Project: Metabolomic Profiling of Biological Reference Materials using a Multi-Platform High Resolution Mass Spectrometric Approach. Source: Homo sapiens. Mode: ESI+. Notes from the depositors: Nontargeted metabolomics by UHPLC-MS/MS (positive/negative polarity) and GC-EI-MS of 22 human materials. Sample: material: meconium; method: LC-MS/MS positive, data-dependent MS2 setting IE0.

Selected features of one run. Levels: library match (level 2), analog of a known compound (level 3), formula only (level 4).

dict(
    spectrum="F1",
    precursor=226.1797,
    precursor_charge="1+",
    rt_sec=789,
    peaks=[(55.0544,3,"C4H7+"),(67.0543,4,"C5H7+"),(81.0699,11,"C6H9+"),(83.0854,11,"C6H11+"),(93.0697,3,"C7H9+"),(95.0854,9,"C7H11+"),(97.1011,7,"C7H13+"),(100.0757,3,"C5H10NO+"),(107.0857,6,"C8H11+"),(111.0805,3,"C7H11O+"),(121.1011,6,"C9H13+"),(124.1120,5,"C8H14N+"),(163.1480,24,"C12H19+ (CH5NO2 lost)"),(173.1329,7,"C13H17+ (2 H2O + NH3 lost)"),(180.1746,44,"C12H22N+ (CH2O2 lost)"),(181.1587,12,"C12H21O+ (CH3NO lost)"),(198.1853,13,"C12H24NO+ (CO lost)"),(226.1800,100,"precursor")]
)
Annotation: Ion formula C13H24NO2+; adduct and structure open.

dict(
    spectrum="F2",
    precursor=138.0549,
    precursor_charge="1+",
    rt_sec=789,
    peaks=[(68.0497,2),(69.0336,29,"C4H5O+ (C3H3NO lost)"),(82.0651,9,"C5H8N+ (C2O2 lost)"),(96.0443,83,"C5H6NO+ (C2H2O lost)"),(97.0284,8,"C5H5O2+ (C2H3N lost)"),(110.0601,8,"C6H8NO+ (CO lost)"),(138.0549,100,"precursor")]
)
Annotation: Ion formula C7H8NO2+; adduct and structure open. Possibly formed in the source.

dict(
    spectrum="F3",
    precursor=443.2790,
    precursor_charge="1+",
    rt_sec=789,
    peaks=[(101.0597,21,"C5H9O2+"),(129.0546,13,"C6H9O3+"),(145.1011,16,"C11H13+"),(147.1169,11,"C11H15+"),(185.1322,9,"C14H17+"),(237.1635,16,"C18H21+"),(239.1791,100,"C18H23+"),(241.1948,23,"C18H25+"),(269.2260,30,"C20H29+"),(283.1690,30,"C19H23O2+"),(285.1846,78,"C19H25O2+"),(361.2524,12,"C26H33O+ (CH6O4 lost)"),(379.2626,55,"C26H35O2+ (CH2O2 + H2O lost)"),(381.2787,9,"C26H37O2+ (CH2O3 lost)"),(397.2733,25,"C26H37O3+ (CH2O2 lost)"),(407.2566,15,"C27H35O3+ (2 H2O lost)"),(425.2679,19,"C27H37O4+ (H2O lost)"),(443.2807,17,"precursor")]
)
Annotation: Ion formula C27H39O5+; adduct and structure open.

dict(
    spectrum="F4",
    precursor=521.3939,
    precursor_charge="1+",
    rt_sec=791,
    peaks=[(53.9301,4),(57.9324,5),(84.0808,16,"C5H10N+"),(95.0854,5),(109.1010,5),(121.1010,4,"C9H13+"),(123.1168,5),(126.0218,4),(147.1136,7,"C6H15N2O2+"),(149.0963,4),(165.0908,6),(184.0734,11),(245.0469,10),(339.2680,5),(422.3412,11,"C29H44NO+ (CH9NO4 lost)"),(485.3745,88,"C30H49N2O3+ (2 H2O lost)"),(503.3856,66,"C30H51N2O4+ (H2O lost)"),(521.3941,100,"precursor")]
)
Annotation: C30H52N2O5, [M+H]+: C1CC2CC(O)CCC2(C)C2CC(O)C3(C)C(C(C)CCC(=O)NCCCCC(N)C(=O)O)CCC3C12 or an isomer (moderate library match). The spectrum does not separate it from Lys-CDCA (CC(CCC(=O)NC(CCCCN)C(=O)O)C1CCC2C3C(O)CC4CC(O)CCC4(C)C3CCC12C).

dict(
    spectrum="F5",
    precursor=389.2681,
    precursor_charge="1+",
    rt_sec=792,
    peaks=[(95.0853,8,"C7H11+"),(97.0647,11,"C6H9O+"),(145.1013,5,"C11H13+"),(157.1014,6,"C12H13+"),(159.1165,6,"C12H15+"),(211.1479,9,"C16H19+"),(225.1635,7,"C17H21+"),(227.1435,6,"C16H19O+"),(229.1579,8,"C16H21O+"),(245.1532,16,"C16H21O2+"),(247.1686,10,"C16H23O2+"),(271.1700,7,"C18H23O2+"),(311.2007,6,"C21H27O2+ (C3H10O2 lost)"),(317.2265,9,"C24H29+ (H8O4 lost)"),(335.2364,28,"C24H31O+ (3 H2O lost)"),(353.2469,100,"C24H33O2+ (2 H2O lost)"),(371.2574,57,"C24H35O3+ (H2O lost)"),(389.2690,60,"precursor")]
)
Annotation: Ion formula C24H37O4+; adduct and structure open.

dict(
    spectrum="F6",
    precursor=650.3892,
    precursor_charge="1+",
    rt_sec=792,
    peaks=[(84.0443,6,"C4H6NO+"),(126.0549,52,"C6H8NO2+"),(138.0549,25,"C7H8NO2+"),(144.0654,6,"C6H10NO3+"),(168.0655,16,"C8H10NO3+"),(186.0760,19,"C8H12NO4+"),(204.0865,100,"C8H14NO5+"),(411.2887,3),(429.2989,7,"C27H41O4+"),(447.3112,3)]
)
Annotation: Ion formula C35H56NO10+; adduct and structure open.

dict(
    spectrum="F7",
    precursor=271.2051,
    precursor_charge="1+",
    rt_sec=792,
    peaks=[(95.0853,4,"C7H11+"),(107.0853,6,"C8H11+"),(121.1010,5,"C9H13+"),(133.1010,4,"C10H13+"),(145.1012,7,"C11H13+"),(147.1164,6,"C11H15+"),(157.1006,9,"C12H13+"),(159.1169,11,"C12H15+"),(161.1322,3,"C12H17+"),(171.1172,7,"C13H15+"),(189.1276,4,"C13H17O+ (C6H10 lost)"),(191.1067,14),(197.1325,7,"C15H17+ (C4H10O lost)"),(199.1483,9,"C15H19+ (C4H8O lost)"),(211.1478,4,"C16H19+ (C3H8O lost)"),(213.1637,3,"C16H21+ (C3H6O lost)"),(253.1948,65,"C19H25+ (H2O lost)"),(271.2053,100,"precursor")]
)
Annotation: Ion formula C19H27O+; adduct and structure open.

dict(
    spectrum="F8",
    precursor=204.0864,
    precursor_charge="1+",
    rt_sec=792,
    peaks=[(61.0286,4,"C2H5O2+"),(84.0443,33,"C4H6NO+"),(98.0599,3),(126.0549,100,"C6H8NO2+ (C2H6O3 lost)"),(138.0549,52,"C7H8NO2+ (CH6O3 lost)"),(144.0655,14,"C6H10NO3+ (C2H4O2 lost)"),(168.0655,11,"C8H10NO3+ (2 H2O lost)"),(186.0760,6,"C8H12NO4+ (H2O lost)"),(204.0865,13,"precursor")]
)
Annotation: Ion formula C8H14NO5+; adduct and structure open. Class: Organooxygen compounds.
